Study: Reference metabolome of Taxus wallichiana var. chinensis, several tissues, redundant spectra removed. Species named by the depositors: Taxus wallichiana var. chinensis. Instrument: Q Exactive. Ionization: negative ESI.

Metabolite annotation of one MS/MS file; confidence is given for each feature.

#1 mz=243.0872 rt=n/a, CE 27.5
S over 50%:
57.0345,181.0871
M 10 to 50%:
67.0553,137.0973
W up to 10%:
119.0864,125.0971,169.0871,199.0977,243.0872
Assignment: Composition C11H15O6-; not identified further.
Peak formulas, by exact mass: 243.0872: C11H15O6- precursor; 199.0977: C10H15O4- (CO2 lost); 181.0871: C10H13O3- (CH2O3 lost); 169.0871: C9H13O3- (C2H2O3 lost); 137.0973: C9H13O-; 119.0864: C9H11-; 67.0553: C5H7-; 57.0345: C3H5O-

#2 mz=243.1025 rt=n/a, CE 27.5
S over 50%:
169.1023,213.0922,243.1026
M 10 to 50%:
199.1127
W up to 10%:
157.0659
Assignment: Ion C15H15O3-, likely [M-H]- of C15H16O3; structure open.
Peak formulas, by exact mass: 243.1026: C15H15O3- precursor; 213.0922: C14H13O2- (CH2O lost); 199.1127: C14H15O- (CO2 lost); 169.1023: C13H13- (C2H2O3 lost); 157.0659: C11H9O- (C4H6O2 lost)
Candidates for C15H16O3 [M-H]-, with the chance of each: 9% CC1(CO)CC(C(=O)O)=CC=C1c1ccccc1; 8% Cc1ccc(C(C)CO)c2cc(C(=O)O)ccc12 (in silico); 3% Pericoterpenoid A, CC(C)c1ccc(CO)c2ccc(C(=O)O)cc12; 80% none of these

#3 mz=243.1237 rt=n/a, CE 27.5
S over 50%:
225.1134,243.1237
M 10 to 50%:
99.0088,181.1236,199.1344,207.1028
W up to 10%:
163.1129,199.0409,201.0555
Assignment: [M-H]- of 4-Oxododecanedioic acid (C12H20O5); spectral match. O=C(O)CCCCCCCC(=O)CCC(=O)O Lipid shorthand: FA 12:2;O3. Stereochemistry is not determined. (Keto acids and derivatives).
Peak formulas, by exact mass: 243.1237: C12H19O5- precursor; 225.1134: C12H17O4- (H2O lost); 207.1028: C12H15O3- (2 H2O lost); 199.1344: C11H19O3- (CO2 lost); 181.1236: C11H17O2- (CH2O3 lost); 163.1129: C11H15O- (CH4O4 lost); 99.0088: C4H3O3- (*C(=O)CCC(=O)O)

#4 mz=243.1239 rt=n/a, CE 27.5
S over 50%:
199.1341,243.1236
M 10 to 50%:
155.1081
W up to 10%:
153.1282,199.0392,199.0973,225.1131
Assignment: Ion C12H19O5-, likely [M-H]- of C12H20O5; structure open.
Peak formulas, by exact mass: 243.1236: C12H19O5- precursor; 225.1131: C12H17O4- (H2O lost); 199.1341: C11H19O3- (CO2 lost); 199.0973: C10H15O4- (C2H4O lost); 155.1081: C9H15O2- (C3H4O3 lost)

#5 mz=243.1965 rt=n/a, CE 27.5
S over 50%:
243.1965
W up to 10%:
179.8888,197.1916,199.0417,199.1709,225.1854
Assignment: Composition C14H27O3-; not identified further. Class: Fatty Acyls.
Peak formulas, by exact mass: 243.1965: C14H27O3- precursor; 225.1854: C14H25O2- (H2O lost); 199.1709: C12H23O2- (C2H4O lost); 197.1916: C13H25O- (CH2O2 lost)

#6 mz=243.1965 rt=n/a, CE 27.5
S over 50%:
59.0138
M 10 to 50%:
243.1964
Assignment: Composition C14H27O3-; not identified further.
Peak formulas, by exact mass: 243.1964: C14H27O3- precursor; 59.0138: C2H3O2-

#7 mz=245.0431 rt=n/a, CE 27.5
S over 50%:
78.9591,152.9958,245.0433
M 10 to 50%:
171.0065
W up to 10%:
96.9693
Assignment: Composition C6H14O8P-; not identified further.
Peak formulas, by exact mass: 245.0433: C6H14O8P- precursor; 171.0065: C3H8O6P- (C3H6O2 lost); 152.9958: C3H6O5P- (C3H8O3 lost); 96.9693: H2O4P-; 78.9591: O3P-

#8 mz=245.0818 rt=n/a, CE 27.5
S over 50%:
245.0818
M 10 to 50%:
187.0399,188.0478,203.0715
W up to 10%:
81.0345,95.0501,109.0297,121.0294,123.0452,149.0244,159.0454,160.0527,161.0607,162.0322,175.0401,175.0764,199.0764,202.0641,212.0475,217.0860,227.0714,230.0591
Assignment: Composition C14H13O4-; not identified further.
Peak formulas, by exact mass: 245.0818: C14H13O4- precursor; 227.0714: C14H11O3- (H2O lost); 203.0715: C12H11O3- (C2H2O lost); 202.0641: C12H10O3-•; 199.0764: C13H11O2- (CH2O2 lost); 188.0478: C11H8O3-•; 187.0399: C11H7O3- (C3H6O lost); 175.0764: C11H11O2- (C3H2O2 lost); 175.0401: C10H7O3- (C4H6O lost); 161.0607: C10H9O2- (C4H4O2 lost); 159.0454: C10H7O2- (C4H6O2 lost); 149.0244: C8H5O3- (C6H8O lost); 123.0452: C7H7O2-; 121.0294: C7H5O2-; 109.0297: C6H5O2-; 95.0501: C6H7O-; 81.0345: C5H5O-

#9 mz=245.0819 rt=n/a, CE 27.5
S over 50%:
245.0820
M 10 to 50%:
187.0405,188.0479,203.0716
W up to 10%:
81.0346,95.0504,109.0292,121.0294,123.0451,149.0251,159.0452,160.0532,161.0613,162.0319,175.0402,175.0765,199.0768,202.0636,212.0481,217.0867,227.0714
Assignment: Composition C14H13O4-; not identified further.
Peak formulas, by exact mass: 245.0820: C14H13O4- precursor; 227.0714: C14H11O3- (H2O lost); 203.0716: C12H11O3- (C2H2O lost); 202.0636: C12H10O3-•; 188.0479: C11H8O3-•; 187.0405: C11H7O3- (C3H6O lost); 175.0765: C11H11O2- (C3H2O2 lost); 175.0402: C10H7O3- (C4H6O lost); 161.0613: C10H9O2- (C4H4O2 lost); 159.0452: C10H7O2- (C4H6O2 lost); 123.0451: C7H7O2-; 121.0294: C7H5O2-; 109.0292: C6H5O2-; 81.0346: C5H5O-

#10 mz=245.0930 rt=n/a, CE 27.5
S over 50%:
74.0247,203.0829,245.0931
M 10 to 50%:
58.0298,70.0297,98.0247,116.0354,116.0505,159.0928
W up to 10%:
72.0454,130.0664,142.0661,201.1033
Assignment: C13H14N2O3, seen as [M-H]-. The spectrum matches N-Acetyltryptophan, CC(=O)NC(Cc1c[nH]c2ccccc12)C(=O)O (MSI level 2). No standard was run, so an isomer is possible. Belongs to Carboxylic acids and derivatives.
Peak formulas, by exact mass: 245.0931: C13H13N2O3- precursor; 203.0829: C11H11N2O2- (C2H2O lost); 201.1033: C12H13N2O- (CO2 lost); 159.0928: C10H11N2- (C3H2O3 lost); 142.0661: C10H8N-; 130.0664: C9H8N- (*Cc1c[nH]c2ccccc12); 116.0505: C8H6N- (*c1c[nH]c2ccccc12); 116.0354: C4H6NO3- (*C(NC(C)=O)C(=O)O); 98.0247: C4H4NO2-; 74.0247: C2H4NO2- glycinate; 72.0454: C3H6NO-; 70.0297: C3H4NO-; 58.0298: C2H4NO-

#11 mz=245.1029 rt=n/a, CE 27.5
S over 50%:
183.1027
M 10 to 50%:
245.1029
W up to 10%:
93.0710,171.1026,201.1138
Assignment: Ion C11H17O6-, likely [M-H]- of C11H18O6; structure open.
Peak formulas, by exact mass: 245.1029: C11H17O6- precursor; 201.1138: C10H17O4- (CO2 lost); 183.1027: C10H15O3- (CH2O3 lost); 171.1026: C9H15O3- (C2H2O3 lost)

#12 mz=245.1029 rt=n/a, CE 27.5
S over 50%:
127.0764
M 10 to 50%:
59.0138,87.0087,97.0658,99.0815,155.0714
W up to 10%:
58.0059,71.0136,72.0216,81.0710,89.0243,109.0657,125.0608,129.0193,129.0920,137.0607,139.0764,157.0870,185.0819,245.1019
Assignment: Ion C11H17O6-, likely [M-H]- of C11H18O6; structure open.
Peak formulas, by exact mass: 245.1019: C11H17O6- precursor; 185.0819: C9H13O4- (C2H4O2 lost); 155.0714: C8H11O3- (C3H6O3 lost); 139.0764: C8H11O2-; 137.0607: C8H9O2-; 129.0920: C7H13O2-; 129.0193: C5H5O4-; 127.0764: C7H11O2-; 109.0657: C7H9O-; 99.0815: C6H11O-; 97.0658: C6H9O-; 89.0243: C3H5O3-; 87.0087: C3H3O3-; 71.0136: C3H3O2-; 59.0138: C2H3O2-

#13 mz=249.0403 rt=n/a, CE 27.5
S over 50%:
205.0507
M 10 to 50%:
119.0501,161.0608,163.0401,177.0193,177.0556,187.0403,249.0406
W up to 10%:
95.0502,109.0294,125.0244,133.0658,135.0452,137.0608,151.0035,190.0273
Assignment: Ion C12H9O6-, likely [M-H]- of C12H10O6; structure open.
Peak formulas, by exact mass: 249.0406: C12H9O6- precursor; 205.0507: C11H9O4- (CO2 lost); 187.0403: C11H7O3- (CH2O3 lost); 177.0556: C10H9O3- (C2O3 lost); 177.0193: C9H5O4- (C3H4O2 lost); 163.0401: C9H7O3- (C3H2O3 lost); 161.0608: C10H9O2- (C2O4 lost); 119.0501: C8H7O-; 109.0294: C6H5O2-
Candidates for C12H10O6 [M-H]-, with the chance of each: 39% 3-(5,7-dihydroxy-4-oxochromen-2-yl)propanoic acid, O=C(O)CCc1cc(=O)c2c(O)cc(O)cc2o1; 4% O=C(O)CCc1coc2cc(O)cc(O)c2c1=O (in silico); 57% none of these

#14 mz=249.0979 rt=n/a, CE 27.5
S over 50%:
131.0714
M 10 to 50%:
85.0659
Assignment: Ion C10H17O7-, likely [M-H]- of C10H18O7; structure open.
Peak formulas, by exact mass: 131.0714: C6H11O3-; 85.0659: C5H9O-

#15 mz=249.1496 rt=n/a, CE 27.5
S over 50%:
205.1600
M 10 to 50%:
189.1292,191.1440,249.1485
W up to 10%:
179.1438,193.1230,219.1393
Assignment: Composition C15H21O3-; not identified further.
Peak formulas, by exact mass: 249.1485: C15H21O3- precursor; 219.1393: C14H19O2- (CH2O lost); 205.1600: C14H21O- (CO2 lost); 191.1440: C13H19O- (C2H2O2 lost); 189.1292: C13H17O- (C2H4O2 lost)

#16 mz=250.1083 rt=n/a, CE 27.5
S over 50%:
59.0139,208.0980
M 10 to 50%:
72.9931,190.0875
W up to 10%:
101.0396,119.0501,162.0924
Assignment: Composition C13H16NO4-; not identified further. Class: Carboxylic acids and derivatives.
Peak formulas, by exact mass: 208.0980: C11H14NO3- (C2H2O lost); 190.0875: C11H12NO2- (C2H4O2 lost); 162.0924: C10H12NO- (C3H4O3 lost); 119.0501: C8H7O-; 72.9931: C2HO3-; 59.0139: C2H3O2-

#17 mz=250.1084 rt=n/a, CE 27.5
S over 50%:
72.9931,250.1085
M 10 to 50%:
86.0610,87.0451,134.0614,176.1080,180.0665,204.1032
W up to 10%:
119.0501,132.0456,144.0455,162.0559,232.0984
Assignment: Composition C13H16NO4-; not identified further. Class: Benzene and substituted derivatives.
Peak formulas, by exact mass: 250.1085: C13H16NO4- precursor; 232.0984: C13H14NO3- (H2O lost); 204.1032: C12H14NO2- (CH2O2 lost); 180.0665: C9H10NO3- (C4H6O lost); 176.1080: C11H14NO- (C2H2O3 lost); 162.0559: C9H8NO2- (C4H8O2 lost); 144.0455: C9H6NO-; 134.0614: C8H8NO-; 132.0456: C8H6NO-; 119.0501: C8H7O-; 87.0451: C4H7O2-; 86.0610: C4H8NO-; 72.9931: C2HO3-

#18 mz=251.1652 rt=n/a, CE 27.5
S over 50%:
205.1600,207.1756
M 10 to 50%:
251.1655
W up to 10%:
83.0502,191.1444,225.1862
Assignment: Composition C15H23O3-; not identified further.
Peak formulas, by exact mass: 251.1655: C15H23O3- precursor; 207.1756: C14H23O- (CO2 lost); 205.1600: C14H21O- (CH2O2 lost); 191.1444: C13H19O- (C2H4O2 lost)

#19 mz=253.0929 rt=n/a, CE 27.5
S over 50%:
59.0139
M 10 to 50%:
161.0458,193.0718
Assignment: Composition C9H17O8-; not identified further. Class: Organooxygen compounds.
Peak formulas, by exact mass: 193.0718: C7H13O6- (C2H4O2 lost); 161.0458: C6H9O5- (C3H8O3 lost); 59.0139: C2H3O2-

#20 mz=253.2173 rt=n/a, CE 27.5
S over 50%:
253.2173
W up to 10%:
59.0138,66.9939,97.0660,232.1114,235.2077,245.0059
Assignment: Ion C16H29O2-, likely [M-H]- of C16H30O2; structure open.
Peak formulas, by exact mass: 253.2173: C16H29O2- precursor; 235.2077: C16H27O- (H2O lost); 97.0660: C6H9O-; 59.0138: C2H3O2-

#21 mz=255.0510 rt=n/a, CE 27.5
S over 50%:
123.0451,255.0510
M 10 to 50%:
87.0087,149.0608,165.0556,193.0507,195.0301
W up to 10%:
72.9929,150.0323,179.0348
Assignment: Composition C11H11O7-; not identified further. Class: Phenylpropanoic acids.
Peak formulas, by exact mass: 255.0510: C11H11O7- precursor; 195.0301: C9H7O5- (C2H4O2 lost); 193.0507: C10H9O4- (CH2O3 lost); 179.0348: C9H7O4- (C2H4O3 lost); 165.0556: C9H9O3- (C2H2O4 lost); 149.0608: C9H9O2-; 123.0451: C7H7O2-; 87.0087: C3H3O3-; 72.9929: C2HO3-

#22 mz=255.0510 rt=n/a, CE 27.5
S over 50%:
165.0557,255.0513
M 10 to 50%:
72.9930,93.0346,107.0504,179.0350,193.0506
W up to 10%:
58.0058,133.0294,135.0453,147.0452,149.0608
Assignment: C11H12O7, seen as [M-H]-. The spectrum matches Piscidic Acid, O=C(O)C(O)C(O)(Cc1ccc(O)cc1)C(=O)O (MSI level 2). (Phenylpropanoids and polyketides / Phenylpropanoic acids).
Peak formulas, by exact mass: 255.0513: C11H11O7- precursor; 193.0506: C10H9O4- (CH2O3 lost); 179.0350: C9H7O4- (*C(O)(Cc1ccc(O)cc1)C(=O)O); 165.0557: C9H9O3- (C2H2O4 lost); 149.0608: C9H9O2-; 147.0452: C9H7O2-; 135.0453: C8H7O2-; 133.0294: C8H5O2-; 107.0504: C7H7O- (*Cc1ccc(O)cc1); 93.0346: C6H5O- (*c1ccc(O)cc1); 72.9930: C2HO3-
